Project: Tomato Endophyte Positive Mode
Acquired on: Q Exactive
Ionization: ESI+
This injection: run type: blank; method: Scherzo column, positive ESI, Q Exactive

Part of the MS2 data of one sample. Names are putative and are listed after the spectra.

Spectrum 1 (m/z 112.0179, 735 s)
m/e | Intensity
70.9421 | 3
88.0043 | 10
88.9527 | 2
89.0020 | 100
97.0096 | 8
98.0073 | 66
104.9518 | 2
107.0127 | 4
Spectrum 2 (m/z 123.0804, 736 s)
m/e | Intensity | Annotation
70.0129 | 4 | 
72.9374 | 1 | 
79.0181 | 27 | C5H3O+
79.0545 | 1 | C6H7+
81.0701 | 6 | C6H9+
88.0232 | 15 | 
93.0699 | 1 | C7H9+
95.0491 | 2 | C6H7O+
95.0856 | 6 | C7H11+
100.0243 | 4 | 
105.0700 | 1 | C8H9+
108.0573 | 1 | 
118.0348 | 2 | 
123.0805 | 100 | C8H11O+ precursor
Spectrum 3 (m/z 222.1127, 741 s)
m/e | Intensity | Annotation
91.0543 | 43 | C7H7+
107.0490 | 5 | C7H7O+
118.0412 | 11 | C8H6O+•
119.0492 | 64 | C8H7O+
134.1049 | 1 | 
135.0441 | 35 | C8H7O2+
162.1279 | 2 | 
163.0392 | 21 | C9H7O3+
163.0748 | 2 | 
163.1118 | 18 | C11H15O+
178.1228 | 52 | C11H16NO+
204.1384 | 2 | 
222.1126 | 100 | C12H16NO3+ precursor
Spectrum 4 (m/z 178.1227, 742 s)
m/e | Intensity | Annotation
91.0543 | 42 | C7H7+
119.0492 | 77 | C8H7O+
150.0547 | 5 | 
178.1227 | 100 | C11H16NO+ precursor
Spectrum 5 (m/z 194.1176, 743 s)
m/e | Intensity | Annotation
107.0492 | 12 | C7H7O+
135.0441 | 98 | C8H7O2+
194.1176 | 100 | C11H16NO2+ precursor
Spectrum 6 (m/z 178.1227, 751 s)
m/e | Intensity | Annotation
88.0215 | 2 | 
91.0543 | 40 | C7H7+
119.0492 | 75 | C8H7O+
150.0548 | 5 | 
178.1227 | 100 | C11H16NO+ precursor
Spectrum 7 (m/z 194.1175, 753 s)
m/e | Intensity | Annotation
107.0492 | 13 | C7H7O+
135.0441 | 99 | C8H7O2+
194.1176 | 100 | C11H16NO2+ precursor
Spectrum 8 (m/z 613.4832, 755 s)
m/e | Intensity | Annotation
79.0545 | 20 | C6H7+
81.0701 | 52 | C6H9+
91.0544 | 21 | C7H7+
93.0700 | 34 | C7H9+
95.0856 | 51 | C7H11+
105.0700 | 17 | C8H9+
107.0856 | 27 | C8H11+
109.1014 | 29 | C8H13+
119.0855 | 27 | C9H11+
121.1013 | 26 | C9H13+
123.1166 | 17 | C9H15+
131.0855 | 21 | C10H11+
133.1014 | 22 | C10H13+
135.1168 | 20 | C10H15+
145.1012 | 25 | C11H13+
147.1172 | 21 | C11H15+
159.1167 | 17 | C12H15+
160.0431 | 15 | 
161.1328 | 15 | C12H17+
173.1328 | 17 | C13H17+
335.2572 | 15 | C21H35O3+
613.4836 | 100 | C39H65O5+ precursor
Spectrum 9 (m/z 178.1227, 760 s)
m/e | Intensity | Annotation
91.0543 | 40 | C7H7+
119.0492 | 79 | C8H7O+
150.0551 | 5 | 
178.1227 | 100 | C11H16NO+ precursor
Spectrum 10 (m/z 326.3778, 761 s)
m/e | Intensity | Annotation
71.0859 | 16 | C5H11+
81.0702 | 1 | 
83.0856 | 1 | C6H11+
85.1013 | 13 | C6H13+
95.0855 | 1 | 
96.0888 | 1 | 
97.0646 | 1 | 
97.1012 | 1 | C7H13+
107.0855 | 1 | 
109.0647 | 1 | 
109.1012 | 1 | 
113.0602 | 1 | 
121.1013 | 1 | 
123.0420 | 3 | 
123.0800 | 1 | 
137.0577 | 2 | 
197.0789 | 1 | 
211.0948 | 1 | 
264.0865 | 3 | 
285.2978 | 3 | 
309.3329 | 1 | 
326.3780 | 100 | C22H48N+ precursor
Spectrum 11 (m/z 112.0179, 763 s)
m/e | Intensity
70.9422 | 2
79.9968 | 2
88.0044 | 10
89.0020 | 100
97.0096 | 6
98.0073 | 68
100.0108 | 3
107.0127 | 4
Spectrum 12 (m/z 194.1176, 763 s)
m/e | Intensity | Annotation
107.0492 | 12 | C7H7O+
135.0441 | 89 | C8H7O2+
194.1176 | 100 | C11H16NO2+ precursor

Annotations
1 (112.0179): No annotation.
2 (123.0804): Ion C8H11O+, likely [M+H]+ of C8H10O; structure open.
Possible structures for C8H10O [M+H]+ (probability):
4-Ethylphenol, CCc1ccc(O)cc1: 13%
1-Phenylethanol, CC(O)c1ccccc1: 5%
2-Methylbenzyl alcohol, Cc1ccccc1CO: 4%
2,6-Xylenol, Cc1cccc(C)c1O: 3%
none of these: 75%
3 (222.1127): Ion formula C12H16NO3+; adduct and structure open.
4 (178.1227): Ion formula C11H16NO+; adduct and structure open.
Possible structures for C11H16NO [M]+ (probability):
[(E)-2-(4-hydroxyphenyl)ethenyl]-trimethylazanium, C[N+](C)(C)C=Cc1ccc(O)cc1: 12%
trimethyl(phenacyl)azanium, C[N+](C)(C)CC(=O)c1ccccc1: 10%
trimethyl-(4-methylbenzoyl)azanium, Cc1ccc(C(=O)[N+](C)(C)C)cc1: 6%
(2-formylphenyl)methyl-trimethylazanium, C[N+](C)(C)Cc1ccccc1C=O: 5%
none of these: 67%
5 (194.1176): Ion formula C11H16NO2+; adduct and structure open.
6 (178.1227): Ion formula C11H16NO+; adduct and structure open.
Possible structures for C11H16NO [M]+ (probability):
[(E)-2-(4-hydroxyphenyl)ethenyl]-trimethylazanium, C[N+](C)(C)C=Cc1ccc(O)cc1: 12%
trimethyl(phenacyl)azanium, C[N+](C)(C)CC(=O)c1ccccc1: 10%
trimethyl-(4-methylbenzoyl)azanium, Cc1ccc(C(=O)[N+](C)(C)C)cc1: 6%
(2-formylphenyl)methyl-trimethylazanium, C[N+](C)(C)Cc1ccccc1C=O: 5%
none of these: 67%
7 (194.1175): Ion formula C11H16NO2+; adduct and structure open.
8 (613.4832): Ion C39H65O5+, likely [M+H]+ of C39H64O5; structure open. Likely class: Glycerolipids.
9 (178.1227): Ion formula C11H16NO+; adduct and structure open.
Possible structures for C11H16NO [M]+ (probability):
[(E)-2-(4-hydroxyphenyl)ethenyl]-trimethylazanium, C[N+](C)(C)C=Cc1ccc(O)cc1: 12%
trimethyl(phenacyl)azanium, C[N+](C)(C)CC(=O)c1ccccc1: 10%
trimethyl-(4-methylbenzoyl)azanium, Cc1ccc(C(=O)[N+](C)(C)C)cc1: 6%
(2-formylphenyl)methyl-trimethylazanium, C[N+](C)(C)Cc1ccccc1C=O: 5%
none of these: 67%
10 (326.3778): Ion formula C22H48N+; adduct and structure open.
11 (112.0179): No annotation.
12 (194.1176): Ion formula C11H16NO2+; adduct and structure open.
